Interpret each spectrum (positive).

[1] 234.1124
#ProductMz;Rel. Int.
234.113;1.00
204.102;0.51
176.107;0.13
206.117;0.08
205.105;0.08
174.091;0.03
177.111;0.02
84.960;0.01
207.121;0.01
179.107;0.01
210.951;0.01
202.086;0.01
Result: The ion is C13H16NO3+. Confidence 1.00. RT 89 s.

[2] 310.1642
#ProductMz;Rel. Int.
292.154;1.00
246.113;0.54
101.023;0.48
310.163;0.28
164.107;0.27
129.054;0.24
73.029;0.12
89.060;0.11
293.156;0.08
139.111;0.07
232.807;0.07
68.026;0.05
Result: The ion is C16H24NO5+. Confidence 0.99. RT 89 s.

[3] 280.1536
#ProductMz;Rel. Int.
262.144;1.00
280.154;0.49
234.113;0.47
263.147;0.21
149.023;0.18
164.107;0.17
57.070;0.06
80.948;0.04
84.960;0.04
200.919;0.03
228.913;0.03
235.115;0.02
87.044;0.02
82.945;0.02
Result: The ion is C15H22NO4+. Confidence 1.00. RT 93 s.

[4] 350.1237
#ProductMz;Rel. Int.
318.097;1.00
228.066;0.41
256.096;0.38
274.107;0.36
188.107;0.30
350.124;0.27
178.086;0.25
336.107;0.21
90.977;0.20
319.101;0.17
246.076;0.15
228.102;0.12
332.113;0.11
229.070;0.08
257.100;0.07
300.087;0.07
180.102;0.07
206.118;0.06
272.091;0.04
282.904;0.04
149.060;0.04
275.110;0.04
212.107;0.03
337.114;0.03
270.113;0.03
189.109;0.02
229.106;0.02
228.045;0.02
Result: Likely formula C17H19NO7 ([M+H]+, ion C17H20NO7+). Confidence 0.94. RT 94 s.

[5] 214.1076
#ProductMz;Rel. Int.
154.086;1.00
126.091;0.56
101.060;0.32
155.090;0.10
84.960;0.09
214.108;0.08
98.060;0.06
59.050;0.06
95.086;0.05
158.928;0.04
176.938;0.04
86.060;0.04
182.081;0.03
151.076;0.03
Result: Likely formula C10H15NO4 ([M+H]+, ion C10H16NO4+). Confidence 0.92. RT 97 s.

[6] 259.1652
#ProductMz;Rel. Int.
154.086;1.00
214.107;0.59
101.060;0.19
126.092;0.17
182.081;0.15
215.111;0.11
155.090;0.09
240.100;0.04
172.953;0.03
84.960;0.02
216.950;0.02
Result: The ion is C12H23N2O4+. Confidence 0.99. RT 97 s.

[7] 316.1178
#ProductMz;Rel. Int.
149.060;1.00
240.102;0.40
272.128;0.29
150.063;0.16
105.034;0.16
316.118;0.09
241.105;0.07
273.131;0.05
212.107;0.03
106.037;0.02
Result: Likely formula C17H17NO5 ([M+H]+, ion C17H18NO5+). Confidence 0.89. RT 103 s.

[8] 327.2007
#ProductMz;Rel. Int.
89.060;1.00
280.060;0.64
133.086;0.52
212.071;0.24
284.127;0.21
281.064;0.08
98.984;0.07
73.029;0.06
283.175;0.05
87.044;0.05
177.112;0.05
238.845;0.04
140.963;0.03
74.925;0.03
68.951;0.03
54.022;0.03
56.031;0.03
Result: C14H30O8, seen as [M+H]+; assigned to heptaethylene glycol, OCCOCCOCCOCCOCCOCCOCCO. Confidence 0.90. RT 104 s.
Chance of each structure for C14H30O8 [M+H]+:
0.90 heptaethylene glycol, OCCOCCOCCOCCOCCOCCOCCO
0.10 not listed

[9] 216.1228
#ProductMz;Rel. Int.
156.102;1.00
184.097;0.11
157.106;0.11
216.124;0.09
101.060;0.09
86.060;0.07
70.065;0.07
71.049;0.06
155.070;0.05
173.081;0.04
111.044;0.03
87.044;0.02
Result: Likely formula C10H17NO4 ([M+H]+, ion C10H18NO4+). Confidence 0.94. RT 104 s.

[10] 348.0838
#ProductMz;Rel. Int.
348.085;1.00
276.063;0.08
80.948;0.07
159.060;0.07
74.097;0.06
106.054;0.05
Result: Unassigned. RT 106 s.

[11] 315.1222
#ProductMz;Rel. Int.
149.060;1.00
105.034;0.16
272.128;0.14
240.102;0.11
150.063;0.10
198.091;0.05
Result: Unknown. RT 107 s.

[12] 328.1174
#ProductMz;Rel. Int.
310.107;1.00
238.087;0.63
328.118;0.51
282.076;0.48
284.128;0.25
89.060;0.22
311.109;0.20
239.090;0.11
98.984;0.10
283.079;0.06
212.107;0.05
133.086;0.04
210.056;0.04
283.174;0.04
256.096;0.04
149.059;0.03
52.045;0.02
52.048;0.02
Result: Likely formula C18H17NO5 ([M+H]+, ion C18H18NO5+). Confidence 0.97. RT 109 s.

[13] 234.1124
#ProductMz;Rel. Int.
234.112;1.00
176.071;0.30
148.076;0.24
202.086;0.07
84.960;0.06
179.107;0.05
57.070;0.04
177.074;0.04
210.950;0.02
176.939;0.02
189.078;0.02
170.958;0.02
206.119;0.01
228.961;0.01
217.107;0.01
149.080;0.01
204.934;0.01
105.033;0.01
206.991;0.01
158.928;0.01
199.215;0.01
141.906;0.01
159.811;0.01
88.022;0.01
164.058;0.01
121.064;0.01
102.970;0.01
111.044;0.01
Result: The ion is C13H16NO3+. Confidence 1.00. RT 112 s.

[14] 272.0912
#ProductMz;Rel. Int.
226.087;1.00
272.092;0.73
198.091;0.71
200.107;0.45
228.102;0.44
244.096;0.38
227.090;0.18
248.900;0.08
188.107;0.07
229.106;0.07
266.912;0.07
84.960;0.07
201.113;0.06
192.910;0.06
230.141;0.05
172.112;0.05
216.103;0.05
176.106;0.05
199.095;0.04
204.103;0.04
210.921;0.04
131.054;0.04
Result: The ion is C15H14NO4+. Confidence 0.99. RT 113 s.

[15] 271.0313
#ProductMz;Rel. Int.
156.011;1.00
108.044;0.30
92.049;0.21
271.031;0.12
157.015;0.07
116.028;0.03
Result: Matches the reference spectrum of sulfamethizole. Formula C9H10N4O2S2, ion [M+H]+, structure Cc1nnc(NS(=O)(=O)c2ccc(N)cc2)s1. RT 116 s.

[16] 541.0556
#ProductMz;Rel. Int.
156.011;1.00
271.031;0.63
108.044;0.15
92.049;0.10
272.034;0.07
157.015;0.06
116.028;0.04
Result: Not annotated. RT 117 s.

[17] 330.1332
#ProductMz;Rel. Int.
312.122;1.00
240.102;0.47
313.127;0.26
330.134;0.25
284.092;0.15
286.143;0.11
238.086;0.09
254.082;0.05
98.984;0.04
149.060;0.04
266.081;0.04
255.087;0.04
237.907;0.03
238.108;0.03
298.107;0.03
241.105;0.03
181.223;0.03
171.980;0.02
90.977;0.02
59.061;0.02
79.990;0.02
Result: The ion is C18H20NO5+. Confidence 0.95. RT 120 s.
Chance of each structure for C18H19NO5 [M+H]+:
0.05 Penicillidione A, CCC1=C(C)C(=O)C(C)(O)C(=O)C1=CNc1ccc(C(=O)O)cc1
0.05 CCOC(=O)c1ccc(NC=C2C(=O)C(C)(O)C(=O)C=C2C)cc1
0.90 not listed

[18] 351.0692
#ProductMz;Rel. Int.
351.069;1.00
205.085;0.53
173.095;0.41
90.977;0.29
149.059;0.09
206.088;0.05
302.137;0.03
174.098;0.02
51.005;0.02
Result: No confident match or formula. RT 121 s.

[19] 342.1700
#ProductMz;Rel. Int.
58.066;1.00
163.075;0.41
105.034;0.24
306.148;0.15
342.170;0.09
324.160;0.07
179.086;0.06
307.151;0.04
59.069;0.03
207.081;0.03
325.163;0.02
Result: The ion is C20H24NO4+. Confidence 1.00. RT 123 s.

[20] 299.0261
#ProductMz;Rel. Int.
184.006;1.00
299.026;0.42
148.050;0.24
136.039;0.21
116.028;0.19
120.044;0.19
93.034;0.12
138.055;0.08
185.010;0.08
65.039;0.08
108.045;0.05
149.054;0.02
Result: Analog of sulfamethizole (Cc1nnc(NS(=O)(=O)c2ccc(N)cc2)s1); mass difference +27.9949, +CO. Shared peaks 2, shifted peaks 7. Likely C10H10N4O3S2, observed as [M+H]+. Treat the relationship as a lead only. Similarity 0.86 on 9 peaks. RT 124 s.

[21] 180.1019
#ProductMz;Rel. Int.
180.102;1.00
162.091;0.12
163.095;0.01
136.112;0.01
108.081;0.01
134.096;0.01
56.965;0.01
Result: Likely formula C10H13NO2 ([M+H]+, ion C10H14NO2+). Confidence 0.97. RT 125 s.

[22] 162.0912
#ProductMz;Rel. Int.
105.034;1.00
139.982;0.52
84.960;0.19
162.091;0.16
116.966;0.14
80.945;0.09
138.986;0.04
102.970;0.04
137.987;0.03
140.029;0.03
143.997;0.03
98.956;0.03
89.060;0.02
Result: The ion is C10H12NO+. Confidence 0.93. RT 127 s.

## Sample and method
Sample origin: Homo sapiens
Mass spectrometer: Q Exactive
This injection: method: C18 reverse phase, positive ESI, Q Exactive; extract: ethanol-water (9:1)
